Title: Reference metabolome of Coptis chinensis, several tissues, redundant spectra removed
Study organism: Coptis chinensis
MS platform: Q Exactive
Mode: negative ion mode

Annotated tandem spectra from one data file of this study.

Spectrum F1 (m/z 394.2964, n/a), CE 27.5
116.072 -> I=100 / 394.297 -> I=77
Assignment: Ion C23H40NO4-, likely [M-H]- of C23H41NO4; structure open.

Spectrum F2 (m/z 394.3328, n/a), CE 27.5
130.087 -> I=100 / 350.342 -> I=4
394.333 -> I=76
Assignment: Fragments: 350.342 C23H44NO-, 130.087 C6H12NO2-. The ion is C24H44NO3-. Class: Carboxylic acids and derivatives.

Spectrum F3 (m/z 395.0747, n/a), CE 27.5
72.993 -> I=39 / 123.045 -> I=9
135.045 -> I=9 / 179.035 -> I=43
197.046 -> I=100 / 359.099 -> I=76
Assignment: Ion C15H20ClO10-, likely [M+Cl]- of C15H20O10; structure open.

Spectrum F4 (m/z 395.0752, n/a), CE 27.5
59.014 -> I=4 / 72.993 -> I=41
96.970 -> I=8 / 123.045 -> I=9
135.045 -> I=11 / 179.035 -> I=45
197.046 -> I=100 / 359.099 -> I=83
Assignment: Ion C15H20ClO10-, likely [M+Cl]- of C15H20O10; structure open.

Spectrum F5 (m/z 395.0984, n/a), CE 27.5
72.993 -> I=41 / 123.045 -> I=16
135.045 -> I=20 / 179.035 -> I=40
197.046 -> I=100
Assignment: The ion is C18H19O10-. Class: Phenylpropanoic acids.

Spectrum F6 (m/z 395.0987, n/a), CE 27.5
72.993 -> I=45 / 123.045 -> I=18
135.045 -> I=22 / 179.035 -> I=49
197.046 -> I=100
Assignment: Main product ions: 197.046 C9H9O5-, 179.035 C9H7O4-, 135.045 C8H7O2-, 123.045 C7H7O2-, 72.993 C2HO3-. The ion is C18H19O10-. Class: Phenylpropanoic acids.

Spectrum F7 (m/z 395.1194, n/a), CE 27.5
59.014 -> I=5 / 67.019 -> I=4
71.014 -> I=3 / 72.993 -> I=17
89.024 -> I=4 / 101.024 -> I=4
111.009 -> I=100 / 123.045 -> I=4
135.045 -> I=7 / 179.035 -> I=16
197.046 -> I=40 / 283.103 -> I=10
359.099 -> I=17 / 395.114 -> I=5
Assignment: The ion is C15H23O12-.

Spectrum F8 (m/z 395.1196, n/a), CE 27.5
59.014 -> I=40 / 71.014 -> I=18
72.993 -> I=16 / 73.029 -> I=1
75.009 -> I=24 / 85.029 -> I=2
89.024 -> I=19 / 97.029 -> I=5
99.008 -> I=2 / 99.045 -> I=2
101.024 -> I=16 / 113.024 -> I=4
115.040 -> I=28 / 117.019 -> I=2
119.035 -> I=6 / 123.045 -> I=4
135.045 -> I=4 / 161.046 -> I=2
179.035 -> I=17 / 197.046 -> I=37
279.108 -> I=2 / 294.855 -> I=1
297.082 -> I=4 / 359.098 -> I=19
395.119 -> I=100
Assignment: Peaks explained: 359.098 C15H19O10-, 197.046 C9H9O5-, 115.040 C5H7O3-, 89.024 C3H5O3-, 75.009 C2H3O3-, 59.014 C2H3O2-. The ion is C15H23O12-.

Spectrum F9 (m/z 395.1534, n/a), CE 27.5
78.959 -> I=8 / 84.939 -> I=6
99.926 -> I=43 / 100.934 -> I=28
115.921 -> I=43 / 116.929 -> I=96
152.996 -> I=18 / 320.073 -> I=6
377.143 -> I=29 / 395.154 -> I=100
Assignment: Not annotated.

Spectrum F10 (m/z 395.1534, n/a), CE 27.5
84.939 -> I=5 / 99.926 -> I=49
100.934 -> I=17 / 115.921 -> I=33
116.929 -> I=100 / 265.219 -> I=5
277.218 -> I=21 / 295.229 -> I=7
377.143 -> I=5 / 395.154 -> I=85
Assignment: Not annotated.

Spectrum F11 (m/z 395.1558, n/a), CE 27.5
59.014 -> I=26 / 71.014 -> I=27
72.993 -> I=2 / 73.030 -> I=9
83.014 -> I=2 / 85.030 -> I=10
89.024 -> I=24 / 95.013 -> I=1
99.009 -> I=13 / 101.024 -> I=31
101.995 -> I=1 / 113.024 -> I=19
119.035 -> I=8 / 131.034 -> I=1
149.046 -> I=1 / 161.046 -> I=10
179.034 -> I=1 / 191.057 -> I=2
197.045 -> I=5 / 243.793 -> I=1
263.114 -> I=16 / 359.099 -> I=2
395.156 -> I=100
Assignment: The ion is C16H27O11-.

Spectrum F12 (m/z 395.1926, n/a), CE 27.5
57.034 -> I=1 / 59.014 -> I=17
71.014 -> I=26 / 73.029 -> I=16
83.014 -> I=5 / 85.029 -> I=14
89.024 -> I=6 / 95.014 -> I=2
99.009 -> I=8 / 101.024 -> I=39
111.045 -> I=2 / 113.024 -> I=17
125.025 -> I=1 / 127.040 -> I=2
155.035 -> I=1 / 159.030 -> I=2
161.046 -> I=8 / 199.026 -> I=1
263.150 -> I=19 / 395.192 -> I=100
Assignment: Assigned ions: 263.150 C12H23O6-, 113.024 C5H5O3-, 101.024 C4H5O3-, 73.029 C3H5O2-, 71.014 C3H3O2-, 59.014 C2H3O2-. The ion is C17H31O10-. Class: Fatty Acyls.

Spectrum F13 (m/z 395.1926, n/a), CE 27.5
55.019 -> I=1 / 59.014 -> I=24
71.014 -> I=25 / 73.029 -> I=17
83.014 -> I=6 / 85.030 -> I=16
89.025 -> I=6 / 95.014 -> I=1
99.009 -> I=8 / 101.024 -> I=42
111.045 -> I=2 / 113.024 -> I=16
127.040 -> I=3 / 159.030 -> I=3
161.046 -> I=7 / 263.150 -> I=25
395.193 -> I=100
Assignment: Peaks explained: 263.150 C12H23O6-, 113.024 C5H5O3-, 101.024 C4H5O3-, 73.029 C3H5O2-, 71.014 C3H3O2-, 59.014 C2H3O2-. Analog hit: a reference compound | CCCOC1OC(CO)C(O)C(O)C1OC1OCC(O)C(O)C1O | [M-H]- | delta +42.0470 | +C3H6. Formula C17H32O10, [M-H]-. Treat the relationship as a lead only.

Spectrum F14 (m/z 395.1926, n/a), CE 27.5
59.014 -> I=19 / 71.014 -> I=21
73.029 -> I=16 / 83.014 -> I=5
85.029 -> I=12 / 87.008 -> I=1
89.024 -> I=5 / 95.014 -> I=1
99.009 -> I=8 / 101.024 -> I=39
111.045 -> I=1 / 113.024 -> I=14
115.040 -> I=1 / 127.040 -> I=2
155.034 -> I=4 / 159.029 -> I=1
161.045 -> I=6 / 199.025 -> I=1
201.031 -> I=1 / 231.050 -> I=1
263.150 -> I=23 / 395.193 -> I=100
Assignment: Main product ions: 263.150 C12H23O6-, 101.024 C4H5O3-. The ion is C17H31O10-. Class: Fatty Acyls.

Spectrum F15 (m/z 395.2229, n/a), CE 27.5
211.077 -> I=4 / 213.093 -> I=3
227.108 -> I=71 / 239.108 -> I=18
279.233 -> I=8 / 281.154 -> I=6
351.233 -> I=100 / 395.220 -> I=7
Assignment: Ion C25H31O4-, likely [M-H]- of C25H32O4; structure open.
Possible structures for C25H32O4 [M-H]- (probability): CC(C)=CCCC(C)CCc1c(O)cc(C=CC2=CC=CCC2)c(C(=O)O)c1O 0.17 | none of these 0.83

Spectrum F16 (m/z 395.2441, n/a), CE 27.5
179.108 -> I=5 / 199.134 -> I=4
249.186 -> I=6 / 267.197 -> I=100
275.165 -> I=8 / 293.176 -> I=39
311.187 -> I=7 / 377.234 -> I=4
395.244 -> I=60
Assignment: Ion C22H35O6-, likely [M-H]- of C22H36O6; structure open.

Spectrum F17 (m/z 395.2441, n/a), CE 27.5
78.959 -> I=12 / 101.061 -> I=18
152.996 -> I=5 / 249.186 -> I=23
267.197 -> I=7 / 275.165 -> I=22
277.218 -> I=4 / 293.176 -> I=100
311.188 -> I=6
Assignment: Ion C22H35O6-, likely [M-H]- of C22H36O6; structure open.

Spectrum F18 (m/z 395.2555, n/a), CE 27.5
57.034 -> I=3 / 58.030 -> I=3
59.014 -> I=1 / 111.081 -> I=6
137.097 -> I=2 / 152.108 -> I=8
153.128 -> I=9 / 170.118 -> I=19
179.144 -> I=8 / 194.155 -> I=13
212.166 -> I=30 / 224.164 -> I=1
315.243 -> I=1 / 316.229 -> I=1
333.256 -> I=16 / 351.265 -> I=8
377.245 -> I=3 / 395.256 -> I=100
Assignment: Ion C21H35N2O5-, likely [M-H]- of C21H36N2O5; structure open.
Possible structures for C21H36N2O5 [M-H]- (probability): CCOC(=O)CC1(CNC(=O)NCC2(CC(=O)O)CCCCC2)CCCCC1 (in silico) 0.13 | none of these 0.87
